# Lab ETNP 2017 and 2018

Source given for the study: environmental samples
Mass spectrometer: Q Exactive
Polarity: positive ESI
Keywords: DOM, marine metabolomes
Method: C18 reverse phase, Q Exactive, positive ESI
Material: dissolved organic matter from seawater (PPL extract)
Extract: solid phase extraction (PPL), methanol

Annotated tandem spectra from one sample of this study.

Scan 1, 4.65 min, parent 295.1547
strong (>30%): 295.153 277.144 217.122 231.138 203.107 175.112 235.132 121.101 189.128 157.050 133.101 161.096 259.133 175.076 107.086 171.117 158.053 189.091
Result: Ion C16H23O5+, likely [M+H]+ of C16H22O5; structure open.
Assigned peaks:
  107.086 C8H11+
  121.101 C9H13+
  157.050 C7H9O4+
  161.096 C11H13O+
  171.117 C13H15+
  175.076 C11H11O2+
  175.112 C12H15O+
  189.091 C12H13O2+
  189.128 C13H17O+
  203.107 C13H15O2+ (loss of C3H8O3)
  217.122 C14H17O2+ (loss of C2H6O3)
  231.138 C15H19O2+ (loss of CH2O2 + H2O)
  235.132 C14H19O3+ (loss of C2H4O2)
  259.133 C16H19O3+ (loss of 2 H2O)
  277.144 C16H21O4+ (loss of H2O)
  295.153 C16H23O5+ (precursor)

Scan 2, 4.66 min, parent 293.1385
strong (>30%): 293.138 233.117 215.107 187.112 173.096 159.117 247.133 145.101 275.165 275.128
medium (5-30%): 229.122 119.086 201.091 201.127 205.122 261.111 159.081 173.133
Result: Composition C16H21O5+; not identified further.
Assigned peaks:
  119.086 C9H11+
  159.081 C11H11O+
  159.117 C12H15+
  173.096 C12H13O+
  173.133 C13H17+
  187.112 C13H15O+
  201.091 C13H13O2+ (loss of C3H8O3)
  201.127 C14H17O+ (loss of C2H4O4)
  205.122 C13H17O2+ (loss of C3H4O3)
  215.107 C14H15O2+ (loss of C2H6O3)
  229.122 C15H17O2+ (loss of CH2O2 + H2O)
  233.117 C14H17O3+ (loss of C2H4O2)
  247.133 C15H19O3+ (loss of CH2O2)
  275.128 C16H19O4+ (loss of H2O)
  293.138 C16H21O5+ (precursor)

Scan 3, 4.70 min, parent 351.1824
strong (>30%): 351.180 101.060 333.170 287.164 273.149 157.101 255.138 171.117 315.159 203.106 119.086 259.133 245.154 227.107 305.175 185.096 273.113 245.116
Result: Ion C19H27O6+, likely [M+H]+ of C19H26O6; structure open.
Assigned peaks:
  101.060 C5H9O2+
  119.086 C9H11+
  157.101 C12H13+
  171.117 C13H15+
  185.096 C13H13O+
  203.106 C13H15O2+
  245.154 C16H21O2+
  255.138 C17H19O2+ (loss of C2H8O4)
  259.133 C16H19O3+ (loss of C3H8O3)
  273.113 C16H17O4+ (loss of C3H10O2)
  273.149 C17H21O3+ (loss of C2H6O3)
  287.164 C18H23O3+ (loss of CH2O2 + H2O)
  305.175 C18H25O4+ (loss of CH2O2)
  315.159 C19H23O4+ (loss of 2 H2O)
  333.170 C19H25O5+ (loss of H2O)
  351.180 C19H27O6+ (precursor)

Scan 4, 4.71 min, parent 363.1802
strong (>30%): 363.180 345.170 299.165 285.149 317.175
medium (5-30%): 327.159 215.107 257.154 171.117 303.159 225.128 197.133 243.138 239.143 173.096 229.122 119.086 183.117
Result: Composition C20H27O6+; not identified further.
Assigned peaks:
  119.086 C9H11+
  171.117 C13H15+
  173.096 C12H13O+
  183.117 C14H15+
  197.133 C15H17+
  215.107 C14H15O2+
  225.128 C16H17O+
  229.122 C15H17O2+
  239.143 C17H19O+
  243.138 C16H19O2+
  257.154 C17H21O2+
  285.149 C18H21O3+ (loss of C2H6O3)
  299.165 C19H23O3+ (loss of CH2O2 + H2O)
  303.159 C18H23O4+ (loss of C2H4O2)
  317.175 C19H25O4+ (loss of CH2O2)
  327.159 C20H23O4+ (loss of 2 H2O)
  345.170 C20H25O5+ (loss of H2O)
  363.180 C20H27O6+ (precursor)

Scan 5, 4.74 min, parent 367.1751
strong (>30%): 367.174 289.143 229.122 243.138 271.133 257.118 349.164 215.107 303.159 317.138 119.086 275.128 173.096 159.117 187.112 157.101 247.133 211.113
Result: Composition C19H27O7+; not identified further.
Assigned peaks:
  119.086 C9H11+
  157.101 C12H13+
  159.117 C12H15+
  173.096 C12H13O+
  187.112 C13H15O+
  215.107 C14H15O2+
  229.122 C15H17O2+
  243.138 C16H19O2+
  247.133 C15H19O3+
  257.118 C16H17O3+
  271.133 C17H19O3+ (loss of C2H8O4)
  275.128 C16H19O4+ (loss of C3H8O3)
  289.143 C17H21O4+ (loss of C2H6O3)
  303.159 C18H23O4+ (loss of CH2O2 + H2O)
  317.138 C18H21O5+ (loss of CH6O2)
  349.164 C19H25O6+ (loss of H2O)
  367.174 C19H27O7+ (precursor)

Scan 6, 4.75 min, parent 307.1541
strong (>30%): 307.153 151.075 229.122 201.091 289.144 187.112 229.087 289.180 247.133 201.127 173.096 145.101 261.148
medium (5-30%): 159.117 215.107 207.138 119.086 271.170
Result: Composition C17H23O5+; not identified further.
Assigned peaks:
  119.086 C9H11+
  151.075 C9H11O2+
  159.117 C12H15+
  173.096 C12H13O+
  187.112 C13H15O+
  201.091 C13H13O2+
  201.127 C14H17O+
  207.138 C13H19O2+
  215.107 C14H15O2+ (loss of C3H8O3)
  229.087 C14H13O3+ (loss of C3H10O2)
  229.122 C15H17O2+ (loss of C2H6O3)
  247.133 C15H19O3+ (loss of C2H4O2)
  261.148 C16H21O3+ (loss of CH2O2)
  289.144 C17H21O4+ (loss of H2O)
  307.153 C17H23O5+ (precursor)

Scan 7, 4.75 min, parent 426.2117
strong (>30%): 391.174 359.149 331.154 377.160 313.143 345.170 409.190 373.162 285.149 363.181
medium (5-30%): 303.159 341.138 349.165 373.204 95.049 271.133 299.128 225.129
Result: Ion C21H32NO8+, likely [M+NH4]+ of C21H28O8; structure open.
Assigned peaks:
  95.049 C6H7O+
  285.149 C18H21O3+
  299.128 C18H19O4+
  303.159 C18H23O4+
  313.143 C19H21O4+
  331.154 C19H23O5+ (loss of C2H9NO3)
  341.138 C20H21O5+ (loss of CH11NO3)
  345.170 C20H25O5+ (loss of CH7NO3)
  349.165 C19H25O6+ (loss of C2H7NO2)
  359.149 C20H23O6+ (loss of CH9NO2)
  363.181 C20H27O6+ (loss of CH5NO2)
  377.160 C20H25O7+ (loss of CH7NO)
  391.174 C21H27O7+ (loss of H2O + NH3)

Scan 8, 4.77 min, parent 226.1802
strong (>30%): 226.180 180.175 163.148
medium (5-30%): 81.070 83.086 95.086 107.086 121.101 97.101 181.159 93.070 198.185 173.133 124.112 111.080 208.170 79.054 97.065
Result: Level 3: related to the [M+H-H2O]+ ion of Brassylic acid, O=C(O)CCCCCCCCCCCC(=O)O, with +HN -O (-0.9840 Da). 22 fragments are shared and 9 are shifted. Ion formula C13H24NO2+. Probably O replaced by NH (such as acid to amide); the site is not known. Treat the relationship as a lead only.
Assigned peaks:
  79.054 C6H7+
  81.070 C6H9+
  83.086 C6H11+
  93.070 C7H9+
  95.086 C7H11+
  97.065 C6H9O+
  97.101 C7H13+
  107.086 C8H11+
  111.080 C7H11O+
  121.101 C9H13+
  124.112 C8H14N+
  163.148 C12H19+ (loss of CH5NO2)
  173.133 C13H17+ (loss of 2 H2O + NH3)
  180.175 C12H22N+ (loss of CH2O2)
  181.159 C12H21O+ (loss of CH3NO)
  208.170 C13H22NO+ (loss of H2O)
  226.180 C13H24NO2+ (precursor)

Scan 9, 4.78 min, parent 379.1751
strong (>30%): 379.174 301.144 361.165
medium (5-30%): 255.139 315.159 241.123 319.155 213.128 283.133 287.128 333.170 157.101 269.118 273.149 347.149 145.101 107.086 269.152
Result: Ion C20H27O7+, likely [M+H]+ of C20H26O7; structure open.
Assigned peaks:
  107.086 C8H11+
  157.101 C12H13+
  213.128 C15H17O+
  241.123 C16H17O2+
  255.139 C17H19O2+
  269.118 C17H17O3+
  273.149 C17H21O3+
  283.133 C18H19O3+ (loss of C2H8O4)
  287.128 C17H19O4+ (loss of C3H8O3)
  301.144 C18H21O4+ (loss of C2H6O3)
  315.159 C19H23O4+ (loss of CH2O2 + H2O)
  319.155 C18H23O5+ (loss of C2H4O2)
  333.170 C19H25O5+ (loss of CH2O2)
  347.149 C19H23O6+ (loss of CH4O)
  361.165 C20H25O6+ (loss of H2O)
  379.174 C20H27O7+ (precursor)

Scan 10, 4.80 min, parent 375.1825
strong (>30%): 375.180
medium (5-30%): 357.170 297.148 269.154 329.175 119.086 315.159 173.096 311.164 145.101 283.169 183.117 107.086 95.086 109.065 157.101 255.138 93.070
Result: Composition C21H27O6+; not identified further.
Assigned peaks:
  93.070 C7H9+
  95.086 C7H11+
  107.086 C8H11+
  109.065 C7H9O+
  119.086 C9H11+
  157.101 C12H13+
  173.096 C12H13O+
  183.117 C14H15+
  255.138 C17H19O2+
  269.154 C18H21O2+
  283.169 C19H23O2+ (loss of C2H4O4)
  297.148 C19H21O3+ (loss of C2H6O3)
  311.164 C20H23O3+ (loss of CH2O2 + H2O)
  315.159 C19H23O4+ (loss of C2H4O2)
  329.175 C20H25O4+ (loss of CH2O2)
  357.170 C21H25O5+ (loss of H2O)
  375.180 C21H27O6+ (precursor)

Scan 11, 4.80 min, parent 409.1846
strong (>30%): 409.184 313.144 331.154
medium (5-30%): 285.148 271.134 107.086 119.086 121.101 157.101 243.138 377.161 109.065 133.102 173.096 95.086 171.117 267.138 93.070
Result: Ion C21H29O8+, likely [M+H]+ of C21H28O8; structure open.
Assigned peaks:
  93.070 C7H9+
  95.086 C7H11+
  107.086 C8H11+
  109.065 C7H9O+
  119.086 C9H11+
  121.101 C9H13+
  157.101 C12H13+
  171.117 C13H15+
  173.096 C12H13O+
  243.138 C16H19O2+
  267.138 C18H19O2+
  271.134 C17H19O3+
  285.148 C18H21O3+
  313.144 C19H21O4+ (loss of C2H8O4)
  331.154 C19H23O5+ (loss of C2H6O3)
  409.184 C21H29O8+ (precursor)

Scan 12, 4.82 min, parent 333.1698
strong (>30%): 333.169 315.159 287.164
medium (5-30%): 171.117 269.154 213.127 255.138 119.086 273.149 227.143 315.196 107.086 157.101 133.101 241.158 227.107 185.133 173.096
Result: Composition C19H25O5+; not identified further.
Assigned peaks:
  107.086 C8H11+
  119.086 C9H11+
  157.101 C12H13+
  171.117 C13H15+
  173.096 C12H13O+
  185.133 C14H17+
  213.127 C15H17O+
  227.107 C15H15O2+
  227.143 C16H19O+
  241.158 C17H21O+ (loss of C2H4O4)
  255.138 C17H19O2+ (loss of C2H6O3)
  269.154 C18H21O2+ (loss of CH2O2 + H2O)
  273.149 C17H21O3+ (loss of C2H4O2)
  287.164 C18H23O3+ (loss of CH2O2)
  315.159 C19H23O4+ (loss of H2O)
  333.169 C19H25O5+ (precursor)

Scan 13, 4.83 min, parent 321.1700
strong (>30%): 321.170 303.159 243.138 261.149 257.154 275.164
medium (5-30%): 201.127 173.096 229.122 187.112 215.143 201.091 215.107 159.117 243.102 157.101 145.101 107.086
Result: Composition C18H25O5+; not identified further.
Assigned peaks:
  107.086 C8H11+
  157.101 C12H13+
  159.117 C12H15+
  173.096 C12H13O+
  187.112 C13H15O+
  201.091 C13H13O2+
  201.127 C14H17O+
  215.107 C14H15O2+
  215.143 C15H19O+
  229.122 C15H17O2+ (loss of C3H8O3)
  243.102 C15H15O3+ (loss of C3H10O2)
  243.138 C16H19O2+ (loss of C2H6O3)
  257.154 C17H21O2+ (loss of CH2O2 + H2O)
  261.149 C16H21O3+ (loss of C2H4O2)
  275.164 C17H23O3+ (loss of CH2O2)
  303.159 C18H23O4+ (loss of H2O)
  321.170 C18H25O5+ (precursor)

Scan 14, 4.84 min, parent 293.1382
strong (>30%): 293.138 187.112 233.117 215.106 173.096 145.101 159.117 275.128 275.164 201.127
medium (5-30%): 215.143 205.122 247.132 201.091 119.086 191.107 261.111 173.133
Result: Composition C16H21O5+; not identified further.
Assigned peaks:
  119.086 C9H11+
  159.117 C12H15+
  173.096 C12H13O+
  173.133 C13H17+
  187.112 C13H15O+
  191.107 C12H15O2+
  201.091 C13H13O2+ (loss of C3H8O3)
  201.127 C14H17O+ (loss of C2H4O4)
  205.122 C13H17O2+ (loss of C3H4O3)
  215.106 C14H15O2+ (loss of C2H6O3)
  215.143 C15H19O+ (loss of CH2O4)
  233.117 C14H17O3+ (loss of C2H4O2)
  247.132 C15H19O3+ (loss of CH2O2)
  275.128 C16H19O4+ (loss of H2O)
  293.138 C16H21O5+ (precursor)

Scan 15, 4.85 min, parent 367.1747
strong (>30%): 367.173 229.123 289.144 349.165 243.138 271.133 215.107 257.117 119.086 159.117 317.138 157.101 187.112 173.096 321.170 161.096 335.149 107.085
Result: Composition C19H27O7+; not identified further.
Assigned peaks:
  107.085 C8H11+
  119.086 C9H11+
  157.101 C12H13+
  159.117 C12H15+
  161.096 C11H13O+
  173.096 C12H13O+
  187.112 C13H15O+
  215.107 C14H15O2+
  229.123 C15H17O2+
  243.138 C16H19O2+
  257.117 C16H17O3+
  271.133 C17H19O3+ (loss of C2H8O4)
  289.144 C17H21O4+ (loss of C2H6O3)
  317.138 C18H21O5+ (loss of CH6O2)
  321.170 C18H25O5+ (loss of CH2O2)
  335.149 C18H23O6+ (loss of CH4O)
  349.165 C19H25O6+ (loss of H2O)
  367.173 C19H27O7+ (precursor)

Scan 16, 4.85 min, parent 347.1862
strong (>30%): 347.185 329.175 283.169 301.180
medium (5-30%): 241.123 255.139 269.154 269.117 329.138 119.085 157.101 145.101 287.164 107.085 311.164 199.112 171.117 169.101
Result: Composition C20H27O5+; not identified further.
Assigned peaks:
  107.085 C8H11+
  119.085 C9H11+
  157.101 C12H13+
  169.101 C13H13+
  171.117 C13H15+
  199.112 C14H15O+
  241.123 C16H17O2+
  255.139 C17H19O2+ (loss of C3H8O3)
  269.117 C17H17O3+ (loss of C3H10O2)
  269.154 C18H21O2+ (loss of C2H6O3)
  283.169 C19H23O2+ (loss of CH2O2 + H2O)
  287.164 C18H23O3+ (loss of C2H4O2)
  301.180 C19H25O3+ (loss of CH2O2)
  311.164 C20H23O3+ (loss of 2 H2O)
  329.175 C20H25O4+ (loss of H2O)
  347.185 C20H27O5+ (precursor)

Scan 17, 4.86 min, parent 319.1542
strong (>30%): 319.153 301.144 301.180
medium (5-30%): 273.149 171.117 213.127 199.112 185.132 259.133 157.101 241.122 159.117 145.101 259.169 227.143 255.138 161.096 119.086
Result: Composition C18H23O5+; not identified further.
Assigned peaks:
  119.086 C9H11+
  157.101 C12H13+
  159.117 C12H15+
  161.096 C11H13O+
  171.117 C13H15+
  185.132 C14H17+
  199.112 C14H15O+
  213.127 C15H17O+
  227.143 C16H19O+ (loss of C2H4O4)
  241.122 C16H17O2+ (loss of C2H6O3)
  255.138 C17H19O2+ (loss of CH2O2 + H2O)
  259.133 C16H19O3+ (loss of C2H4O2)
  273.149 C17H21O3+ (loss of CH2O2)
  301.144 C18H21O4+ (loss of H2O)
  319.153 C18H23O5+ (precursor)

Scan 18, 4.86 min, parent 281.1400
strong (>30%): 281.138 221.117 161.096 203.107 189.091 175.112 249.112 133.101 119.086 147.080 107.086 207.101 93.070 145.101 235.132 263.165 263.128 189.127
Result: Composition C15H21O5+; not identified further.
Assigned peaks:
  93.070 C7H9+
  107.086 C8H11+
  119.086 C9H11+
  147.080 C10H11O+
  161.096 C11H13O+
  175.112 C12H15O+
  189.091 C12H13O2+ (loss of C3H8O3)
  189.127 C13H17O+ (loss of C2H4O4)
  203.107 C13H15O2+ (loss of C2H6O3)
  207.101 C12H15O3+ (loss of C3H6O2)
  221.117 C13H17O3+ (loss of C2H4O2)
  249.112 C14H17O4+ (loss of CH4O)
  263.128 C15H19O4+ (loss of H2O)
  281.138 C15H21O5+ (precursor)

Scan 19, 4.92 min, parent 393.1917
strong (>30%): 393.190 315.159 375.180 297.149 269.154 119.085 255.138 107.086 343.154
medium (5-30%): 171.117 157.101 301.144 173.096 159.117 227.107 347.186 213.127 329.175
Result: Ion C21H29O7+, likely [M+H]+ of C21H28O7; structure open.
Assigned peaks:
  107.086 C8H11+
  119.085 C9H11+
  157.101 C12H13+
  159.117 C12H15+
  171.117 C13H15+
  173.096 C12H13O+
  213.127 C15H17O+
  227.107 C15H15O2+
  255.138 C17H19O2+
  269.154 C18H21O2+
  297.149 C19H21O3+ (loss of C2H8O4)
  301.144 C18H21O4+ (loss of C3H8O3)
  315.159 C19H23O4+ (loss of C2H6O3)
  329.175 C20H25O4+ (loss of CH2O2 + H2O)
  343.154 C20H23O5+ (loss of CH6O2)
  347.186 C20H27O5+ (loss of CH2O2)
  375.180 C21H27O6+ (loss of H2O)
  393.190 C21H29O7+ (precursor)

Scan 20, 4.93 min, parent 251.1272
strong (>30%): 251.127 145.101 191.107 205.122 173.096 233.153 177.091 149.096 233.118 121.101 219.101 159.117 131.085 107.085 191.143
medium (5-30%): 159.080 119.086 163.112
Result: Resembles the [M+H]+ spectrum of a known compound (CC(C(=O)O)=C1CCC2(C)CCC(=O)C(C)C2C1=O, m/z 265.1434); the precursor differs by -CH2. 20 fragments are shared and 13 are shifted. Likely C14H18O4, observed as [M+H]+. The link is tentative.
Assigned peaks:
  107.085 C8H11+
  119.086 C9H11+
  121.101 C9H13+
  131.085 C10H11+
  149.096 C10H13O+
  159.080 C11H11O+ (loss of C3H8O3)
  159.117 C12H15+ (loss of C2H4O4)
  163.112 C11H15O+ (loss of C3H4O3)
  173.096 C12H13O+ (loss of C2H6O3)
  177.091 C11H13O2+ (loss of C3H6O2)
  191.107 C12H15O2+ (loss of C2H4O2)
  205.122 C13H17O2+ (loss of CH2O2)
  233.118 C14H17O3+ (loss of H2O)
  251.127 C14H19O4+ (precursor)

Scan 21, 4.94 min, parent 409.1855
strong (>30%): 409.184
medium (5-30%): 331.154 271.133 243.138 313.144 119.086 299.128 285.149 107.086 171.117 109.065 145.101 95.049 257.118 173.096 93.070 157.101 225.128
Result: Ion C21H29O8+, likely [M+H]+ of C21H28O8; structure open.
Assigned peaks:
  93.070 C7H9+
  95.049 C6H7O+
  107.086 C8H11+
  109.065 C7H9O+
  119.086 C9H11+
  157.101 C12H13+
  171.117 C13H15+
  173.096 C12H13O+
  225.128 C16H17O+
  243.138 C16H19O2+
  257.118 C16H17O3+
  271.133 C17H19O3+
  285.149 C18H21O3+
  299.128 C18H19O4+
  313.144 C19H21O4+ (loss of C2H8O4)
  331.154 C19H23O5+ (loss of C2H6O3)
  409.184 C21H29O8+ (precursor)

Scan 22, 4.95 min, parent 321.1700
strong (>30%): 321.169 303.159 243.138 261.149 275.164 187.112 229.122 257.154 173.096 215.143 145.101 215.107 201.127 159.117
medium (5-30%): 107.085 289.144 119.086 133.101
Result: Composition C18H25O5+; not identified further.
Assigned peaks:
  107.085 C8H11+
  119.086 C9H11+
  159.117 C12H15+
  173.096 C12H13O+
  187.112 C13H15O+
  201.127 C14H17O+
  215.107 C14H15O2+
  215.143 C15H19O+
  229.122 C15H17O2+ (loss of C3H8O3)
  243.138 C16H19O2+ (loss of C2H6O3)
  257.154 C17H21O2+ (loss of CH2O2 + H2O)
  261.149 C16H21O3+ (loss of C2H4O2)
  275.164 C17H23O3+ (loss of CH2O2)
  289.144 C17H21O4+ (loss of CH4O)
  303.159 C18H23O4+ (loss of H2O)
  321.169 C18H25O5+ (precursor)

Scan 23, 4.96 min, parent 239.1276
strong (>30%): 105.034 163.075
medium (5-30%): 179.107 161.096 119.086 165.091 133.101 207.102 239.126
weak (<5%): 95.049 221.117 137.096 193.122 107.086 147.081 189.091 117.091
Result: Ion C13H19O4+, likely [M+H]+ of C13H18O4; structure open. Class: Benzene and substituted derivatives.
Assigned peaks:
  95.049 C6H7O+
  105.034 C7H5O+
  119.086 C9H11+
  137.096 C9H13O+
  161.096 C11H13O+ (loss of C2H6O3)
  163.075 C10H11O2+ (loss of C3H8O2)
  165.091 C10H13O2+ (loss of C3H6O2)
  179.107 C11H15O2+ (loss of C2H4O2)
  193.122 C12H17O2+ (loss of CH2O2)
  207.102 C12H15O3+ (loss of CH4O)
  221.117 C13H17O3+ (loss of H2O)
  239.126 C13H19O4+ (precursor)

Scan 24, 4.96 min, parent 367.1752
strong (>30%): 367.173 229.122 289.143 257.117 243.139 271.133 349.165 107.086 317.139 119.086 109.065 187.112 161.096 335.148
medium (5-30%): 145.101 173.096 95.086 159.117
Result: Composition C19H27O7+; not identified further.
Assigned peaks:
  95.086 C7H11+
  107.086 C8H11+
  109.065 C7H9O+
  119.086 C9H11+
  159.117 C12H15+
  161.096 C11H13O+
  173.096 C12H13O+
  187.112 C13H15O+
  229.122 C15H17O2+
  243.139 C16H19O2+
  257.117 C16H17O3+
  271.133 C17H19O3+ (loss of C2H8O4)
  289.143 C17H21O4+ (loss of C2H6O3)
  317.139 C18H21O5+ (loss of CH6O2)
  335.148 C18H23O6+ (loss of CH4O)
  349.165 C19H25O6+ (loss of H2O)
  367.173 C19H27O7+ (precursor)

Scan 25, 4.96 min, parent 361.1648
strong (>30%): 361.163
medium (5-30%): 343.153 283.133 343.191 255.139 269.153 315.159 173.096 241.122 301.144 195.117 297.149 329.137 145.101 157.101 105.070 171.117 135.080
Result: Composition C20H25O6+; not identified further.
Assigned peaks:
  105.070 C8H9+
  135.080 C9H11O+
  157.101 C12H13+
  171.117 C13H15+
  173.096 C12H13O+
  195.117 C15H15+
  241.122 C16H17O2+
  255.139 C17H19O2+
  269.153 C18H21O2+ (loss of C2H4O4)
  283.133 C18H19O3+ (loss of C2H6O3)
  297.149 C19H21O3+ (loss of CH2O2 + H2O)
  301.144 C18H21O4+ (loss of C2H4O2)
  315.159 C19H23O4+ (loss of CH2O2)
  329.137 C19H21O5+ (loss of CH4O)
  343.153 C20H23O5+ (loss of H2O)
  361.163 C20H25O6+ (precursor)

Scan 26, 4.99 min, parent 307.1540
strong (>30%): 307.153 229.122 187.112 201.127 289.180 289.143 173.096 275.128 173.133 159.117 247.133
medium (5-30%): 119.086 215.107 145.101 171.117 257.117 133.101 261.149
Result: Composition C17H23O5+; not identified further.
Assigned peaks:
  119.086 C9H11+
  159.117 C12H15+
  171.117 C13H15+
  173.096 C12H13O+
  173.133 C13H17+
  187.112 C13H15O+
  201.127 C14H17O+
  215.107 C14H15O2+ (loss of C3H8O3)
  229.122 C15H17O2+ (loss of C2H6O3)
  247.133 C15H19O3+ (loss of C2H4O2)
  257.117 C16H17O3+ (loss of CH6O2)
  261.149 C16H21O3+ (loss of CH2O2)
  275.128 C16H19O4+ (loss of CH4O)
  289.143 C17H21O4+ (loss of H2O)
  307.153 C17H23O5+ (precursor)

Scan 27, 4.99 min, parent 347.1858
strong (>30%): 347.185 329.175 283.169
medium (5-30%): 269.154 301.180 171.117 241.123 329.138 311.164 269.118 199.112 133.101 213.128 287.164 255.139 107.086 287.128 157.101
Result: Composition C20H27O5+; not identified further.
Assigned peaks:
  107.086 C8H11+
  157.101 C12H13+
  171.117 C13H15+
  199.112 C14H15O+
  213.128 C15H17O+
  241.123 C16H17O2+
  255.139 C17H19O2+ (loss of C3H8O3)
  269.118 C17H17O3+ (loss of C3H10O2)
  269.154 C18H21O2+ (loss of C2H6O3)
  283.169 C19H23O2+ (loss of CH2O2 + H2O)
  287.128 C17H19O4+ (loss of C3H8O)
  287.164 C18H23O3+ (loss of C2H4O2)
  301.180 C19H25O3+ (loss of CH2O2)
  311.164 C20H23O3+ (loss of 2 H2O)
  329.175 C20H25O4+ (loss of H2O)
  347.185 C20H27O5+ (precursor)

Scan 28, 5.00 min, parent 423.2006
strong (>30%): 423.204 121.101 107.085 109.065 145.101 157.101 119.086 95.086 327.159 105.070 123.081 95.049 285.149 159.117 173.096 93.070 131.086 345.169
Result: Composition C22H31O8+; not identified further.
Assigned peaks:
  93.070 C7H9+
  95.049 C6H7O+
  95.086 C7H11+
  105.070 C8H9+
  107.085 C8H11+
  109.065 C7H9O+
  119.086 C9H11+
  121.101 C9H13+
  123.081 C8H11O+
  131.086 C10H11+
  157.101 C12H13+
  159.117 C12H15+
  173.096 C12H13O+
  285.149 C18H21O3+
  327.159 C20H23O4+ (loss of C2H8O4)
  345.169 C20H25O5+ (loss of C2H6O3)
  423.204 C22H31O8+ (precursor)

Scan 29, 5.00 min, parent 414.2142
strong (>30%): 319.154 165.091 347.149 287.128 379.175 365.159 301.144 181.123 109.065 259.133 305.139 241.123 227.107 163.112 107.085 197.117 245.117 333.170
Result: Ion C20H32NO8+, likely [M+NH4]+ of C20H28O8; structure open.
Assigned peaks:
  107.085 C8H11+
  109.065 C7H9O+
  163.112 C11H15O+
  165.091 C10H13O2+
  181.123 C11H17O2+
  197.117 C11H17O3+
  227.107 C15H15O2+
  287.128 C17H19O4+
  301.144 C18H21O4+
  305.139 C17H21O5+
  319.154 C18H23O5+ (loss of C2H9NO3)
  333.170 C19H25O5+ (loss of CH7NO3)
  347.149 C19H23O6+ (loss of CH9NO2)
  365.159 C19H25O7+ (loss of CH7NO)
  379.175 C20H27O7+ (loss of H2O + NH3)
